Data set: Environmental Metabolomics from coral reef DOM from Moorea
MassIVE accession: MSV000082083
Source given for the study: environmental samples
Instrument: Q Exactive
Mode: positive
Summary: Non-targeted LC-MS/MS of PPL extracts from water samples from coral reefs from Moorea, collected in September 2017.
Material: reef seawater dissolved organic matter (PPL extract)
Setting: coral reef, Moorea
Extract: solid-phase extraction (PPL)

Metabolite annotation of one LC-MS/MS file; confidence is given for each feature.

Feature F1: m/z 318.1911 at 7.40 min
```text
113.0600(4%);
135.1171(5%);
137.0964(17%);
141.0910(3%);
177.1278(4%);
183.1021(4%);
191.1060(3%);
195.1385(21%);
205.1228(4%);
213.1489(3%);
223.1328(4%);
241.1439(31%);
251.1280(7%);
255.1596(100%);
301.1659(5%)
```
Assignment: Tentative composition C15H28NO6+.
Annotated peaks: 113.0600 = C6H9O2+; 135.1171 = C10H15+; 137.0964 = C9H13O+; 177.1278 = C12H17O+; 195.1385 = C12H19O2+; 205.1228 = C13H17O2+; 241.1439 = C13H21O4+ loss of C2H7NO2; 251.1280 = C14H19O4+ loss of CH9NO2; 255.1596 = C14H23O4+ loss of CH5NO2; 301.1659 = C15H25O6+ loss of NH3

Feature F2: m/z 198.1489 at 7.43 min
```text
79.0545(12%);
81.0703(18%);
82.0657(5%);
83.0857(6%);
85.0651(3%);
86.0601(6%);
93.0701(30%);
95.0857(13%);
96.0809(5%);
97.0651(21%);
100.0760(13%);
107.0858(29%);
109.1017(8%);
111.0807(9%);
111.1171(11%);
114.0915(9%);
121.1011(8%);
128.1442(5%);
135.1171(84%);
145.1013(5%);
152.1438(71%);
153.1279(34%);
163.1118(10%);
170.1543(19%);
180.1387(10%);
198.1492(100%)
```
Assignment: The ion is C11H20NO2+.
Annotated peaks: 79.0545 = C6H7+; 81.0703 = C6H9+; 82.0657 = C5H8N+; 83.0857 = C6H11+; 86.0601 = C4H8NO+; 93.0701 = C7H9+; 95.0857 = C7H11+; 96.0809 = C6H10N+; 97.0651 = C6H9O+; 100.0760 = C5H10NO+ loss of C6H10O; 107.0858 = C8H11+ loss of C3H9NO2; 109.1017 = C8H13+ loss of C3H7NO2; 111.0807 = C7H11O+ loss of C4H9NO; 111.1171 = C8H15+ loss of C3H5NO2; 114.0915 = C6H12NO+ loss of C5H8O; 121.1011 = C9H13+ loss of C2H7NO2; 128.1442 = C8H18N+ loss of C3H2O2; 135.1171 = C10H15+ loss of CH5NO2; 145.1013 = C11H13+ loss of 2 H2O + NH3; 152.1438 = C10H18N+ loss of CH2O2; 153.1279 = C10H17O+ loss of CH3NO; 163.1118 = C11H15O+ loss of H2O + NH3; 170.1543 = C10H20NO+ loss of CO; 180.1387 = C11H18NO+ loss of H2O; 198.1492 = C11H20NO2+ (precursor)

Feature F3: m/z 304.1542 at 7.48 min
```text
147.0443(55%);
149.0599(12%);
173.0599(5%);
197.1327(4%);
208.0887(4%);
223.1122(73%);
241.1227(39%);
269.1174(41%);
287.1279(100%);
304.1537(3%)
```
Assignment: C17H22NO4+; most likely C17H18O4 as [M+NH4]+. No structure assigned.
Annotated peaks: 147.0443 = C9H7O2+; 149.0599 = C9H9O2+; 173.0599 = C11H9O2+; 197.1327 = C15H17+; 223.1122 = C16H15O+ loss of CH7NO3; 241.1227 = C16H17O2+ loss of CH5NO2; 269.1174 = C17H17O3+ loss of H2O + NH3; 287.1279 = C17H19O4+ loss of NH3; 304.1537 = C17H22NO4+ (precursor)

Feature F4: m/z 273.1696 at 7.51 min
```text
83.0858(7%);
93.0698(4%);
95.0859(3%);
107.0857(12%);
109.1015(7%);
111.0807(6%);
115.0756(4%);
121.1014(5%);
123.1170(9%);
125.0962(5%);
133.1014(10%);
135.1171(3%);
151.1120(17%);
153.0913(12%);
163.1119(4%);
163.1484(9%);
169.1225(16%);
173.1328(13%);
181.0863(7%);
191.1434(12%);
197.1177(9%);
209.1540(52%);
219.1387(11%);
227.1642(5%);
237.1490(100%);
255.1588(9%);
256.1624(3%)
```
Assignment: C14H25O5+; most likely C14H24O5 as [M+H]+. No structure assigned.
Annotated peaks: 83.0858 = C6H11+; 107.0857 = C8H11+; 109.1015 = C8H13+; 111.0807 = C7H11O+; 121.1014 = C9H13+; 123.1170 = C9H15+; 125.0962 = C8H13O+; 133.1014 = C10H13+; 151.1120 = C10H15O+; 153.0913 = C9H13O2+; 163.1119 = C11H15O+; 163.1484 = C12H19+; 169.1225 = C10H17O2+; 173.1328 = C13H17+; 191.1434 = C13H19O+ loss of CH6O4; 197.1177 = C11H17O3+ loss of C3H8O2; 209.1540 = C13H21O2+ loss of CH2O2 + H2O; 219.1387 = C14H19O2+ loss of 3 H2O; 227.1642 = C13H23O3+ loss of CH2O2; 237.1490 = C14H21O3+ loss of 2 H2O; 255.1588 = C14H23O4+ loss of H2O

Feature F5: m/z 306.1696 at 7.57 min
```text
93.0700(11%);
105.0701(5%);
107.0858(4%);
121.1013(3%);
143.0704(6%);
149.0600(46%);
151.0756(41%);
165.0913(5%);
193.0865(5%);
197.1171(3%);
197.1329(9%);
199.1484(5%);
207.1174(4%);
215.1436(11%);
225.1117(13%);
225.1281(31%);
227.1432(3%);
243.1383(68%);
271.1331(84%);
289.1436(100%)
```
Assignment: C17H24NO4+; most likely C17H20O4 as [M+NH4]+. No structure assigned.
Annotated peaks: 93.0700 = C7H9+; 105.0701 = C8H9+; 143.0704 = C7H11O3+; 149.0600 = C9H9O2+; 151.0756 = C9H11O2+; 165.0913 = C10H13O2+; 193.0865 = C11H13O3+; 197.1329 = C15H17+; 199.1484 = C15H19+; 207.1174 = C16H15+ loss of CH9NO4; 215.1436 = C15H19O+ loss of C2H5NO3; 225.1117 = C12H17O4+ loss of C5H7N; 225.1281 = C16H17O+ loss of CH7NO3; 243.1383 = C16H19O2+ loss of CH5NO2; 271.1331 = C17H19O3+ loss of H2O + NH3; 289.1436 = C17H21O4+ loss of NH3

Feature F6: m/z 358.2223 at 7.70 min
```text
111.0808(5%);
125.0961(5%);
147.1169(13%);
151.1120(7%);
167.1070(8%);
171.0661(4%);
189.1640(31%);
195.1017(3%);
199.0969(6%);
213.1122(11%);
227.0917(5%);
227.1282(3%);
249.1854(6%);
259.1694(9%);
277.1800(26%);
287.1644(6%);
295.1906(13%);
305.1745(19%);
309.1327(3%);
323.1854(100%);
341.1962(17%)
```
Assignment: Tentative composition C18H32NO6+. This ion alone may not settle the call.
Annotated peaks: 111.0808 = C7H11O+; 125.0961 = C8H13O+; 147.1169 = C11H15+; 151.1120 = C10H15O+; 167.1070 = C10H15O2+; 171.0661 = C8H11O4+; 189.1640 = C14H21+; 199.0969 = C10H15O4+; 213.1122 = C11H17O4+; 227.0917 = C11H15O5+; 249.1854 = C16H25O2+; 259.1694 = C17H23O2+ loss of CH9NO4; 277.1800 = C17H25O3+ loss of CH7NO3; 287.1644 = C18H23O3+ loss of H9NO3; 295.1906 = C17H27O4+ loss of CH5NO2; 305.1745 = C18H25O4+ loss of 2 H2O + NH3; 323.1854 = C18H27O5+ loss of H2O + NH3; 341.1962 = C18H29O6+ loss of NH3

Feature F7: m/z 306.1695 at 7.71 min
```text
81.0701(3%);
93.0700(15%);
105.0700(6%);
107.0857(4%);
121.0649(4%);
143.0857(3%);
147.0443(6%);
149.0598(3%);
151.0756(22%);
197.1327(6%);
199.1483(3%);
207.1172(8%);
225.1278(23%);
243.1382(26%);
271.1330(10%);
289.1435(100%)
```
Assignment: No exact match. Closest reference: 11a-Hydroxy-4,4,9-trimethyl-9-vinyl-1,2,3,4,9,10,11,11a-octahydrodibenzo[c,e]oxepine-5,7-dione, C=CC1(C)C=C2C(=O)OC(=O)C3=C(CCCC3(C)C)C2(O)CC1 ([M+NH4]+ 334.2013), shifted by -28.0313 (-C2H4). Likely C17H20O4, observed as [M+NH4]+. The scaffold is a hypothesis.
Annotated peaks: 93.0700 = C7H9+; 105.0700 = C8H9+; 107.0857 = C8H11+; 143.0857 = C11H11+; 197.1327 = C15H17+; 207.1172 = C16H15+ loss of CH9NO4; 225.1278 = C16H17O+ loss of CH7NO3; 243.1382 = C16H19O2+ loss of CH5NO2; 271.1330 = C17H19O3+ loss of H2O + NH3; 289.1435 = C17H21O4+ loss of NH3

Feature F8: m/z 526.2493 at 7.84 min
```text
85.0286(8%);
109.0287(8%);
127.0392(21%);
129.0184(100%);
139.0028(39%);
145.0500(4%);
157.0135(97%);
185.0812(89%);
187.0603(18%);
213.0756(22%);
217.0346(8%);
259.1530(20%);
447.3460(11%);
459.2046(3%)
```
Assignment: C22H40NO13+; most likely C22H36O13 as [M+NH4]+. No structure assigned.
Annotated peaks: 85.0286 = C4H5O2+; 109.0287 = C6H5O2+; 127.0392 = C6H7O3+; 129.0184 = C5H5O4+; 145.0500 = C6H9O4+; 157.0135 = C6H5O5+; 185.0812 = C9H13O4+; 187.0603 = C8H11O5+; 213.0756 = C10H13O5+; 217.0346 = C8H9O7+

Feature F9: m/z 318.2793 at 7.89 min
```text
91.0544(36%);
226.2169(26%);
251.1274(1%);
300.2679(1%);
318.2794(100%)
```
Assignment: The ion is C21H36NO+. Likely class: Benzene and substituted derivatives.
Annotated peaks: 91.0544 = C7H7+; 226.2169 = C14H28NO+ loss of C7H8; 318.2794 = C21H36NO+ (precursor)

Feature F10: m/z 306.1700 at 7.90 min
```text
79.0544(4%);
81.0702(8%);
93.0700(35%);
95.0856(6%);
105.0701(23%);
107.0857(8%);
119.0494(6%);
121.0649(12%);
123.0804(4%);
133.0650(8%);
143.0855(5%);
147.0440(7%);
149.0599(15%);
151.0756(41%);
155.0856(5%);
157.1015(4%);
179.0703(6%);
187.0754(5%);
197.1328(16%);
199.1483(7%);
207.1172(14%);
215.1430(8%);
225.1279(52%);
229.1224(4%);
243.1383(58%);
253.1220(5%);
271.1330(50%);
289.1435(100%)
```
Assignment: C17H24NO4+; most likely C17H20O4 as [M+NH4]+. No structure assigned.
Annotated peaks: 79.0544 = C6H7+; 81.0702 = C6H9+; 93.0700 = C7H9+; 95.0856 = C7H11+; 105.0701 = C8H9+; 107.0857 = C8H11+; 119.0494 = C8H7O+; 121.0649 = C8H9O+; 133.0650 = C9H9O+; 143.0855 = C11H11+; 147.0440 = C9H7O2+; 149.0599 = C9H9O2+; 151.0756 = C9H11O2+; 155.0856 = C12H11+; 157.1015 = C12H13+; 179.0703 = C10H11O3+; 187.0754 = C12H11O2+; 197.1328 = C15H17+; 199.1483 = C15H19+; 207.1172 = C16H15+ loss of CH9NO4; 215.1430 = C15H19O+ loss of C2H5NO3; 225.1279 = C16H17O+ loss of CH7NO3; 243.1383 = C16H19O2+ loss of CH5NO2; 253.1220 = C17H17O2+ loss of 2 H2O + NH3; 271.1330 = C17H19O3+ loss of H2O + NH3; 289.1435 = C17H21O4+ loss of NH3

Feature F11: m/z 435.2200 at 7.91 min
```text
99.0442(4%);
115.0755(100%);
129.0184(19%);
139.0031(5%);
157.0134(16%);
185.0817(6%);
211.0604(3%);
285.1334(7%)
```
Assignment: C20H35O10+; most likely C20H34O10 as [M+H]+. No structure assigned.
Annotated peaks: 115.0755 = C6H11O2+; 129.0184 = C5H5O4+; 157.0134 = C6H5O5+; 185.0817 = C9H13O4+; 285.1334 = C14H21O6+

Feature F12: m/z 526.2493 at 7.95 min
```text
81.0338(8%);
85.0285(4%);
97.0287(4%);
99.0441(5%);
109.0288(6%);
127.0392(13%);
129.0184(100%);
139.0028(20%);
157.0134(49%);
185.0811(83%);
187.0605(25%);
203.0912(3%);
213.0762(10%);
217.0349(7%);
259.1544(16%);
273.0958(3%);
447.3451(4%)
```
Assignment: C22H40NO13+; most likely C22H36O13 as [M+NH4]+. No structure assigned.
Annotated peaks: 81.0338 = C5H5O+; 97.0287 = C5H5O2+; 99.0441 = C5H7O2+; 109.0288 = C6H5O2+; 127.0392 = C6H7O3+; 129.0184 = C5H5O4+; 157.0134 = C6H5O5+; 185.0811 = C9H13O4+; 187.0605 = C8H11O5+; 213.0762 = C10H13O5+; 217.0349 = C8H9O7+; 259.1544 = C13H23O5+

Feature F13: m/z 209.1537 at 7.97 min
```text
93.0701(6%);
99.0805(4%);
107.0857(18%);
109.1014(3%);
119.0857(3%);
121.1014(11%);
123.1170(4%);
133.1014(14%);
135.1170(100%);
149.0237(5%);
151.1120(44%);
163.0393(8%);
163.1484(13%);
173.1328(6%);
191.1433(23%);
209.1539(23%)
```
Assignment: The ion is C13H21O2+.
Annotated peaks: 93.0701 = C7H9+; 107.0857 = C8H11+; 121.1014 = C9H13+ loss of C4H8O2; 133.1014 = C10H13+ loss of C3H8O2; 135.1170 = C10H15+ loss of C3H6O2; 151.1120 = C10H15O+ loss of C3H6O; 163.1484 = C12H19+ loss of CH2O2; 173.1328 = C13H17+ loss of 2 H2O; 191.1433 = C13H19O+ loss of H2O; 209.1539 = C13H21O2+ (precursor)

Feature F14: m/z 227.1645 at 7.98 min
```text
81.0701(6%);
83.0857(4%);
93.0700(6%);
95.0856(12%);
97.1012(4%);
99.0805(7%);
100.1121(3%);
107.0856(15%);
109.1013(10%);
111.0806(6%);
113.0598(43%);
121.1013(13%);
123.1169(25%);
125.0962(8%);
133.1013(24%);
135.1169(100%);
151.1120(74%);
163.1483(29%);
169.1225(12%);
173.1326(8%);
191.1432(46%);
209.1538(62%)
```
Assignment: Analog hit: Loliolide | CC1(C)CC(O)CC2(C)OC(=O)C=C12 | [M+H]+ | delta +30.0470 | +C2H6. Formula C13H22O3, [M+H]+. The scaffold is a hypothesis.
Annotated peaks: 81.0701 = C6H9+; 93.0700 = C7H9+; 95.0856 = C7H11+; 107.0856 = C8H11+; 109.1013 = C8H13+; 113.0598 = C6H9O2+; 121.1013 = C9H13+; 123.1169 = C9H15+; 125.0962 = C8H13O+; 133.1013 = C10H13+ loss of C3H10O3; 135.1169 = C10H15+ loss of C3H8O3; 151.1120 = C10H15O+ loss of C3H8O2; 163.1483 = C12H19+ loss of CH2O2 + H2O; 169.1225 = C10H17O2+ loss of C3H6O; 173.1326 = C13H17+ loss of 3 H2O; 191.1432 = C13H19O+ loss of 2 H2O; 209.1538 = C13H21O2+ loss of H2O

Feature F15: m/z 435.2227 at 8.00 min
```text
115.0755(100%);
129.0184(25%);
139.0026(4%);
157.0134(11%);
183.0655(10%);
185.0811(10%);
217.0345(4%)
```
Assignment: C20H35O10+; most likely C20H34O10 as [M+H]+. No structure assigned.
Annotated peaks: 115.0755 = C6H11O2+; 129.0184 = C5H5O4+; 157.0134 = C6H5O5+; 183.0655 = C9H11O4+; 185.0811 = C9H13O4+

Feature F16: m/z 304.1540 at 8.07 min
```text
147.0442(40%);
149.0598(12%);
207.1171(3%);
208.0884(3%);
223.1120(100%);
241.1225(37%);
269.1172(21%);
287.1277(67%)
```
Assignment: C17H22NO4+; most likely C17H18O4 as [M+NH4]+. No structure assigned.
Annotated peaks: 147.0442 = C9H7O2+; 149.0598 = C9H9O2+; 223.1120 = C16H15O+ loss of CH7NO3; 241.1225 = C16H17O2+ loss of CH5NO2; 269.1172 = C17H17O3+ loss of H2O + NH3; 287.1277 = C17H19O4+ loss of NH3

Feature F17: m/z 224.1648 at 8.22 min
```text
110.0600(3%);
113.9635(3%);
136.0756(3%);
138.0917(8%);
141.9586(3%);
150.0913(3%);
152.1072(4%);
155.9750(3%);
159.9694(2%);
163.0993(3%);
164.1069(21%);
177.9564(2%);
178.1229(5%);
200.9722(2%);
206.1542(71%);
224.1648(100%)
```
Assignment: C13H22NO2+; most likely C13H21NO2 as [M+H]+. No structure assigned.
Annotated peaks: 110.0600 = C6H8NO+; 138.0917 = C8H12NO+ loss of C5H10O; 150.0913 = C9H12NO+ loss of C4H10O; 152.1072 = C9H14NO+ loss of C4H8O; 164.1069 = C10H14NO+ loss of C3H8O; 178.1229 = C11H16NO+ loss of C2H6O; 206.1542 = C13H20NO+ loss of H2O; 224.1648 = C13H22NO2+ (precursor)

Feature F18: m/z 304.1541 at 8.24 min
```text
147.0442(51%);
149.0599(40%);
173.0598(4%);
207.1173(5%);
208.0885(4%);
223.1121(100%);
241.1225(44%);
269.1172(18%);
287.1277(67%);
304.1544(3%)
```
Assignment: C17H22NO4+; most likely C17H18O4 as [M+NH4]+. No structure assigned.
Annotated peaks: 147.0442 = C9H7O2+; 149.0599 = C9H9O2+; 173.0598 = C11H9O2+; 207.1173 = C16H15+ loss of CH7NO4; 223.1121 = C16H15O+ loss of CH7NO3; 241.1225 = C16H17O2+ loss of CH5NO2; 269.1172 = C17H17O3+ loss of H2O + NH3; 287.1277 = C17H19O4+ loss of NH3; 304.1544 = C17H22NO4+ (precursor)

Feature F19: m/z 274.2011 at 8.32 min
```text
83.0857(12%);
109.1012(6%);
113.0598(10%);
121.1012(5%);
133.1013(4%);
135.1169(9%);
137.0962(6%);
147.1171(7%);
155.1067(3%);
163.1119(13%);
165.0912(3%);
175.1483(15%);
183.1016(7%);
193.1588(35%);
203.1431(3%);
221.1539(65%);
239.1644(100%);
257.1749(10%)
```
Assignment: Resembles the [M+NH4]+ spectrum of 3-(5,6-dihydroxyheptyl)-4-methyl-2H-furan-5-one (CC1=C(CCCCC(O)C(C)O)COC1=O, m/z 246.1700); the precursor differs by +C2H4. So [M+NH4]+ of C14H24O4. The formula is firmer than the structure.
Annotated peaks: 109.1012 = C8H13+; 121.1012 = C9H13+; 133.1013 = C10H13+; 135.1169 = C10H15+; 137.0962 = C9H13O+; 147.1171 = C11H15+; 163.1119 = C11H15O+; 175.1483 = C13H19+ loss of CH9NO4; 193.1588 = C13H21O+ loss of CH7NO3; 203.1431 = C14H19O+ loss of H9NO3; 221.1539 = C14H21O2+ loss of 2 H2O + NH3; 239.1644 = C14H23O3+ loss of H2O + NH3; 257.1749 = C14H25O4+ loss of NH3

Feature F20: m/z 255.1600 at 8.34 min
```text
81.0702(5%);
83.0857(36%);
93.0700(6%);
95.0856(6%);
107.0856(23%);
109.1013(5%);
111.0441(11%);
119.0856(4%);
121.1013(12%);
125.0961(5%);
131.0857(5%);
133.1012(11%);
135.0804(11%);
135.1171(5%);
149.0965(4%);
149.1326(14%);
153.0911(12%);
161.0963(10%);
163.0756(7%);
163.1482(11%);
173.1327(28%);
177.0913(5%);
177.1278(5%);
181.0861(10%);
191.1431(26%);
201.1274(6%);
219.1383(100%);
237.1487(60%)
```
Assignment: C14H23O4+; most likely C14H22O4 as [M+H]+. No structure assigned.
Annotated peaks: 81.0702 = C6H9+; 83.0857 = C6H11+; 93.0700 = C7H9+; 95.0856 = C7H11+; 107.0856 = C8H11+; 109.1013 = C8H13+; 111.0441 = C6H7O2+; 119.0856 = C9H11+; 121.1013 = C9H13+; 125.0961 = C8H13O+; 131.0857 = C10H11+; 133.1012 = C10H13+; 135.0804 = C9H11O+; 135.1171 = C10H15+; 149.0965 = C10H13O+; 149.1326 = C11H17+; 153.0911 = C9H13O2+; 161.0963 = C11H13O+ loss of C3H10O3; 163.1482 = C12H19+ loss of C2H4O4; 173.1327 = C13H17+ loss of CH6O4; 177.0913 = C11H13O2+ loss of C3H10O2; 177.1278 = C12H17O+ loss of C2H6O3; 181.0861 = C10H13O3+ loss of C4H10O; 191.1431 = C13H19O+ loss of CH2O2 + H2O; 201.1274 = C14H17O+ loss of 3 H2O; 219.1383 = C14H19O2+ loss of 2 H2O; 237.1487 = C14H21O3+ loss of H2O

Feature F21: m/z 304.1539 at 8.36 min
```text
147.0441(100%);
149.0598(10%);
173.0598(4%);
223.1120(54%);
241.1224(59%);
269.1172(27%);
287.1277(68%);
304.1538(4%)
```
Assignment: C17H22NO4+; most likely C17H18O4 as [M+NH4]+. No structure assigned.
Annotated peaks: 147.0441 = C9H7O2+; 149.0598 = C9H9O2+; 173.0598 = C11H9O2+; 223.1120 = C16H15O+ loss of CH7NO3; 241.1224 = C16H17O2+ loss of CH5NO2; 269.1172 = C17H17O3+ loss of H2O + NH3; 287.1277 = C17H19O4+ loss of NH3; 304.1538 = C17H22NO4+ (precursor)

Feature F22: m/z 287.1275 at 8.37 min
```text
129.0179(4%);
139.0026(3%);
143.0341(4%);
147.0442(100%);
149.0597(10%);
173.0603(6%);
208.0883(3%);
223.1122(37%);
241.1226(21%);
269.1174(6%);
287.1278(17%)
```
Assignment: The ion is C17H19O4+.
Annotated peaks: 147.0442 = C9H7O2+; 149.0597 = C9H9O2+; 173.0603 = C11H9O2+; 223.1122 = C16H15O+ loss of CH2O2 + H2O; 241.1226 = C16H17O2+ loss of CH2O2; 269.1174 = C17H17O3+ loss of H2O; 287.1278 = C17H19O4+ (precursor)
